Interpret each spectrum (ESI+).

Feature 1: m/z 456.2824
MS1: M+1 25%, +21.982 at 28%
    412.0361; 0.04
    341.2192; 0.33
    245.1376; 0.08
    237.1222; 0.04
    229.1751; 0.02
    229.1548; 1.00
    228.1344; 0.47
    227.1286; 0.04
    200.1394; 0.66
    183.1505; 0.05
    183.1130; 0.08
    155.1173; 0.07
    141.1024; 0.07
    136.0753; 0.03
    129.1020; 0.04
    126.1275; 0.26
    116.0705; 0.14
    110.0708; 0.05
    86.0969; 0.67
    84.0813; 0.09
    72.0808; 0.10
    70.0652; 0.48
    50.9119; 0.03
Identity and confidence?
Likely formula C21H37N5O6 ([M+H]+, ion C21H38N5O6+). Class: Polypeptides. tR 8.7 min. CE 30.
Annotated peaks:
- 341.2192 C16H29N4O4+
- 229.1548 C11H21N2O3+
- 228.1344 C10H18N3O3+
- 200.1394 C9H18N3O2+
- 183.1130 C9H15N2O2+
- 155.1173 C8H15N2O+
- 141.1024 C7H13N2O+
- 126.1275 C8H16N+
- 116.0705 C5H10NO2+
- 110.0708 C5H8N3+
- 86.0969 C5H12N+
- 84.0813 C5H10N+
- 72.0808 C4H10N+
- 70.0652 C4H8N+

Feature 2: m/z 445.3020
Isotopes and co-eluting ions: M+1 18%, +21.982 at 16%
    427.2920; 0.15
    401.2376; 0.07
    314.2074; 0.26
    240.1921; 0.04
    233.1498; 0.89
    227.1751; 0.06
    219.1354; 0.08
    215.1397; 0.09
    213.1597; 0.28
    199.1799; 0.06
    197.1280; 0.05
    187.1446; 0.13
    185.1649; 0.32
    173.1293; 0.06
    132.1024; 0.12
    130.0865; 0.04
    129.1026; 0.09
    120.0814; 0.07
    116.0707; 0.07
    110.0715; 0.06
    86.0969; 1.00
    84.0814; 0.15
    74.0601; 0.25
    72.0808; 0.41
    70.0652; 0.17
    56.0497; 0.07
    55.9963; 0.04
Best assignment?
Likely formula C21H40N4O6 ([M+H]+, ion C21H41N4O6+). tR 8.6 min. CE 30.
Annotated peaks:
- 427.2920 C21H39N4O5+ (H2O lost)
- 314.2074 C15H28N3O4+
- 233.1498 C10H21N2O4+
- 227.1751 C12H23N2O2+
- 215.1397 C10H19N2O3+
- 213.1597 C11H21N2O2+
- 199.1799 C11H23N2O+
- 197.1280 C10H17N2O2+
- 187.1446 C9H19N2O2+
- 185.1649 C10H21N2O+
- 173.1293 C8H17N2O2+
- 132.1024 C6H14NO2+
- 130.0865 C6H12NO2+
- 129.1026 C6H13N2O+
- 120.0814 C8H10N+
- 116.0707 C5H10NO2+
- 110.0715 C5H8N3+
- 86.0969 C5H12N+
- 84.0814 C5H10N+
- 74.0601 C3H8NO+
- 72.0808 C4H10N+
- 70.0652 C4H8N+
- 56.0497 C3H6N+

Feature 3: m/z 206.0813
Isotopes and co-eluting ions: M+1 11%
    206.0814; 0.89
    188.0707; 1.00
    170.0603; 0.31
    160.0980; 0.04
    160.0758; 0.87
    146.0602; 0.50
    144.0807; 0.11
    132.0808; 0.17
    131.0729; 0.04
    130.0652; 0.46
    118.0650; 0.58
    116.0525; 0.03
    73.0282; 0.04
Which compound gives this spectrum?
C11H11NO3, seen as [M+H]+. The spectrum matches Indolelactic acid, O=C(O)C(O)Cc1c[nH]c2ccccc12 (MSI level 2). Belongs to Indoles and derivatives. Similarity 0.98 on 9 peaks. tR 8.7 min. CE 30.
Annotated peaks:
- 206.0814 C11H12NO3+ precursor
- 188.0707 C11H10NO2+ (H2O lost)
- 170.0603 C11H8NO+ (2 H2O lost)
- 160.0758 C10H10NO+ (CH2O2 lost)
- 146.0602 C9H8NO+ (C2H4O2 lost)
- 144.0807 C10H10N+ (CH2O3 lost)
- 132.0808 C9H10N+ (C2H2O3 lost)
- 130.0652 C9H8N+ indolylmethyl (quinolinium)
- 118.0650 C8H8N+ (C3H4O3 lost)

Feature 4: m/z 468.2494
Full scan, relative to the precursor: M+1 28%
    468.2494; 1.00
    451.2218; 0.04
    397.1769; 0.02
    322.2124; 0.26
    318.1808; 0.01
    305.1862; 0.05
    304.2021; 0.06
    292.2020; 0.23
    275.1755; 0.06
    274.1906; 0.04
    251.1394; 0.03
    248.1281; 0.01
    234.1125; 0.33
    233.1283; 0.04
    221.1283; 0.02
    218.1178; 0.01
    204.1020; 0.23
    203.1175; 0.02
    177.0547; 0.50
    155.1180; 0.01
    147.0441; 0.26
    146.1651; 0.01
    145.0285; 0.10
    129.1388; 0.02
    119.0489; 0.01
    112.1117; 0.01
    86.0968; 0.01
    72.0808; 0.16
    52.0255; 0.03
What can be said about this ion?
The ion is C26H34N3O5+. tR 8.7 min. CE 30.
Annotated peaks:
- 468.2494 C26H34N3O5+ precursor
- 451.2218 C26H31N2O5+ (NH3 lost)
- 322.2124 C17H28N3O3+
- 305.1862 C17H25N2O3+
- 304.2021 C17H26N3O2+
- 292.2020 C16H26N3O2+
- 275.1755 C16H23N2O2+
- 274.1906 C16H24N3O+
- 251.1394 C13H19N2O3+
- 234.1125 C13H16NO3+
- 233.1283 C13H17N2O2+
- 221.1283 C12H17N2O2+
- 204.1020 C12H14NO2+
- 177.0547 C10H9O3+
- 147.0441 C9H7O2+
- 145.0285 C9H5O2+
- 72.0808 C4H10N+

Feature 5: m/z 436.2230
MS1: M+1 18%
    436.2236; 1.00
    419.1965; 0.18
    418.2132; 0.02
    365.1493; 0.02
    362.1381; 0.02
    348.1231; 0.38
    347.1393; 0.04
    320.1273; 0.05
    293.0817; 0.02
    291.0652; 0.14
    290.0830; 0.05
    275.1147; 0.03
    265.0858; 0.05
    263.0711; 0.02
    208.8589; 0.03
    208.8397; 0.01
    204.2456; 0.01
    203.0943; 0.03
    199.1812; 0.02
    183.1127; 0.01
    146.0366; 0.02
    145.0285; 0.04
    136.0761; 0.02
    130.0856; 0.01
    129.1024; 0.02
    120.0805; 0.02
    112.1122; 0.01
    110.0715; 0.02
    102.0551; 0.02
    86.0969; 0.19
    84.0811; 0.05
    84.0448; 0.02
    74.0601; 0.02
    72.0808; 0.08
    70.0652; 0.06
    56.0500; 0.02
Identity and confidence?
Likely formula C25H29N3O4 ([M+H]+, ion C25H30N3O4+). tR 8.7 min. CE 30.
Candidates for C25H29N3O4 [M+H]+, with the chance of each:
- Cadabicine, O=C1C=Cc2ccc(O)c(c2)Oc2ccc(cc2)C=CC(=O)NCCCNCCCCN1 22%
- O=C1C=Cc2ccc(cc2)Oc2cc(ccc2O)C=CC(=O)NCCCNCCCCN1 (in silico) 6%
- other 72%
Annotated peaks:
- 436.2236 C25H30N3O4+ precursor
- 419.1965 C25H27N2O4+ (NH3 lost)
- 418.2132 C25H28N3O3+ (H2O lost)
- 365.1493 C21H21N2O4+ (C4H9N lost)
- 362.1381 C22H20NO4+ (C3H10N2 lost)
- 348.1231 C21H18NO4+ (C4H12N2 lost)
- 347.1393 C21H19N2O3+ (C4H11NO lost)
- 293.0817 C18H13O4+
- 291.0652 C18H11O4+
- 265.0858 C17H13O3+
- 263.0711 C17H11O3+
- 199.1812 C11H23N2O+
- 145.0285 C9H5O2+
- 136.0761 C8H10NO+
- 129.1024 C6H13N2O+
- 120.0805 C8H10N+
- 110.0715 C5H8N3+
- 102.0551 C4H8NO2+
- 86.0969 C5H12N+
- 84.0811 C5H10N+
- 84.0448 C4H6NO+
- 74.0601 C3H8NO+
- 72.0808 C4H10N+
- 70.0652 C4H8N+
- 56.0500 C3H6N+

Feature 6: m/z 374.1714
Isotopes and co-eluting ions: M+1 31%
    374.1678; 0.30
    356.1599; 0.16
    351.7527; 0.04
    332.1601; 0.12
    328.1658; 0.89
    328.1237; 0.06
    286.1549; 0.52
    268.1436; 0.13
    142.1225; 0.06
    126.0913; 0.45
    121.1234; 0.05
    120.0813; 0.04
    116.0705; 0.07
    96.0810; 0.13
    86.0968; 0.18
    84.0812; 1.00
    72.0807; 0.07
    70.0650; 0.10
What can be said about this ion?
Likely formula C19H23N3O5 ([M+H]+, ion C19H24N3O5+). Class: Carboxylic acids and derivatives. tR 8.6 min. CE 30.
Annotated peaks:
- 374.1678 C19H24N3O5+ precursor
- 356.1599 C19H22N3O4+ (H2O lost)
- 332.1601 C17H22N3O4+ (C2H2O lost)
- 328.1658 C18H22N3O3+ (CH2O2 lost)
- 286.1549 C16H20N3O2+ (C3H4O3 lost)
- 142.1225 C8H16NO+
- 126.0913 C7H12NO+
- 120.0813 C8H10N+
- 116.0705 C5H10NO2+
- 96.0810 C6H10N+
- 86.0968 C5H12N+
- 84.0812 C5H10N+
- 72.0807 C4H10N+
- 70.0650 C4H8N+

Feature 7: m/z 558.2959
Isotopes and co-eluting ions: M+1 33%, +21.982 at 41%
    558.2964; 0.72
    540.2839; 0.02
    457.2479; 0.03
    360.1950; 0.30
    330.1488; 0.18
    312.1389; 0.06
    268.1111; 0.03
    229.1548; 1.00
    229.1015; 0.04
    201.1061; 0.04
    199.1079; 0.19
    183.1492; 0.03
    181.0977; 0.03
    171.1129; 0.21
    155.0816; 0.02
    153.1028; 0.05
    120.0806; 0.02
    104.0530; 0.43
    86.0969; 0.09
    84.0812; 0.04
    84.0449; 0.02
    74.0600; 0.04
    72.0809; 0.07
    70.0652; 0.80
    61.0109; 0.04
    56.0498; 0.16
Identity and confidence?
Likely formula C25H43N5O7S ([M+H]+, ion C25H44N5O7S+). Class: Polypeptides. tR 8.7 min. CE 30.
Candidates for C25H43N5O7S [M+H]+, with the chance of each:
- CCC(C)C(NC(=O)C1CCCN1C(=O)C(CCSC)NC(=O)C1CCCN1C(=O)C(N)C(C)O)C(=O)O (in silico) 18%
- other 82%
Annotated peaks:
- 558.2964 C25H44N5O7S+ precursor
- 330.1488 C14H24N3O4S+
- 229.1548 C11H21N2O3+
- 201.1061 C9H17N2OS+
- 199.1079 C9H15N2O3+
- 171.1129 C8H15N2O2+
- 153.1028 C8H13N2O+
- 104.0530 C4H10NS+
- 86.0969 C5H12N+
- 84.0812 C5H10N+
- 72.0809 C4H10N+
- 70.0652 C4H8N+
- 56.0498 C3H6N+

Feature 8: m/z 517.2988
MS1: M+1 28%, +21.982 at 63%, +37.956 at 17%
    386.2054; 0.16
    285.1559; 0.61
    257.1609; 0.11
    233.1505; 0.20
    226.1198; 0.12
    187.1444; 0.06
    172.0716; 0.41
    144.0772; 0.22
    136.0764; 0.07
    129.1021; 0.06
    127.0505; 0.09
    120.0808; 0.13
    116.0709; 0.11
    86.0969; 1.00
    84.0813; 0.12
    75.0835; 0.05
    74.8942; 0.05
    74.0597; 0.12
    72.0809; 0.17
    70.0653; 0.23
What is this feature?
Likely formula C22H40N6O8 ([M+H]+, ion C22H41N6O8+). tR 8.7 min. CE 30.
Annotated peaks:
- 285.1559 C12H21N4O4+
- 257.1609 C11H21N4O3+
- 226.1198 C12H18O4+•
- 187.1444 C9H19N2O2+
- 172.0716 C6H10N3O3+
- 144.0772 C5H10N3O2+
- 136.0764 C8H10NO+
- 129.1021 C6H13N2O+
- 127.0505 C5H7N2O2+
- 120.0808 C8H10N+
- 116.0709 C5H10NO2+
- 86.0969 C5H12N+
- 84.0813 C5H10N+
- 74.0597 C3H8NO+
- 72.0809 C4H10N+
- 70.0653 C4H8N+

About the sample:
MS platform: Thermo Q Exactive Orbitrap
Run type: pooled QC
Sample: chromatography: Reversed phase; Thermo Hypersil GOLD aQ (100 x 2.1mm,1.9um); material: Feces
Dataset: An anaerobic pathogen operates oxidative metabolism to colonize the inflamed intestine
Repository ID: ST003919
